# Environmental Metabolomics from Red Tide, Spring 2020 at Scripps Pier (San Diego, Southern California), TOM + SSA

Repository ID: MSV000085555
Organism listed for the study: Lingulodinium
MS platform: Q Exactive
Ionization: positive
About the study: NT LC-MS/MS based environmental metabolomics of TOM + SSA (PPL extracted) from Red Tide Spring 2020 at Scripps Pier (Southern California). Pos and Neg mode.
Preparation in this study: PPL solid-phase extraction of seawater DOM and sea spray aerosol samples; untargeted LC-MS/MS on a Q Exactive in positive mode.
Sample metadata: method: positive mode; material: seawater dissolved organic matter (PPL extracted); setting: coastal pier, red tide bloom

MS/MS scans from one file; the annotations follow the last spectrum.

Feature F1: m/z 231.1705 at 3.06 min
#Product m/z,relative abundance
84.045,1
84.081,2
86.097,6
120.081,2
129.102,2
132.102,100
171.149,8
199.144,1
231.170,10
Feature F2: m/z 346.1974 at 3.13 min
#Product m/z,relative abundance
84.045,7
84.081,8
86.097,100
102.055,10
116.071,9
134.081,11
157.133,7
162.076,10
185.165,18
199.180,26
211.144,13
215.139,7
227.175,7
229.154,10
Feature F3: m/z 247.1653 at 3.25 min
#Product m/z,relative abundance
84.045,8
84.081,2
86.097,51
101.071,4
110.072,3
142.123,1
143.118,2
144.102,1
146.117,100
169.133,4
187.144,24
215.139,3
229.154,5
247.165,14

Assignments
F1 (231.1705): Ion C11H23N2O3+, likely [M+H]+ of C11H22N2O3; structure open.
Structure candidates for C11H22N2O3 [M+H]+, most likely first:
ValylIsoleucine, CCC(C)C(NC(=O)C(N)C(C)C)C(=O)O 0.14
Valylleucine, CC(C)CC(NC(=O)C(N)C(C)C)C(=O)O 0.06
CC(C)CC(NC(=O)CNC(C)C)C(=O)O 0.05
2-(5-aminopentanoylamino)-4-methylpentanoic acid, CC(C)CC(NC(=O)CCCCN)C(=O)O 0.03
not listed 0.72
Peak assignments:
m/z 86.097 C5H12N+
m/z 132.102 C6H14NO2+ loss of C5H9NO
m/z 171.149 C9H19N2O+ loss of C2H4O2
m/z 231.170 C11H23N2O3+ precursor
F2 (346.1974): Ion C15H28N3O6+, likely [M+H]+ of C15H27N3O6; structure open.
Peak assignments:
m/z 84.045 C4H6NO+
m/z 84.081 C5H10N+
m/z 86.097 C5H12N+
m/z 102.055 C4H8NO2+
m/z 116.071 C5H10NO2+
m/z 134.081 C5H12NO3+
m/z 157.133 C8H17N2O+
m/z 162.076 C6H12NO4+
m/z 185.165 C10H21N2O+
m/z 199.180 C11H23N2O+
m/z 211.144 C11H19N2O2+
m/z 215.139 C10H19N2O3+
m/z 227.175 C12H23N2O2+
m/z 229.154 C11H21N2O3+
F3 (247.1653): Ion C11H23N2O4+, likely [M+H]+ of C11H22N2O4; structure open.
Structure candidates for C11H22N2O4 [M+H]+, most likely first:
CCC(C)C(NC(=O)C(N)C(C)O)C(=O)OC (in silico) 0.07
COC(=O)C(CC(C)C)NC(=O)C(N)C(C)O (in silico) 0.06
not listed 0.87
Peak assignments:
m/z 84.045 C4H6NO+
m/z 86.097 C5H12N+
m/z 146.117 C7H16NO2+
m/z 169.133 C9H17N2O+ loss of C2H6O3
m/z 187.144 C9H19N2O2+ loss of C2H4O2
m/z 229.154 C11H21N2O3+ loss of H2O
m/z 247.165 C11H23N2O4+ precursor
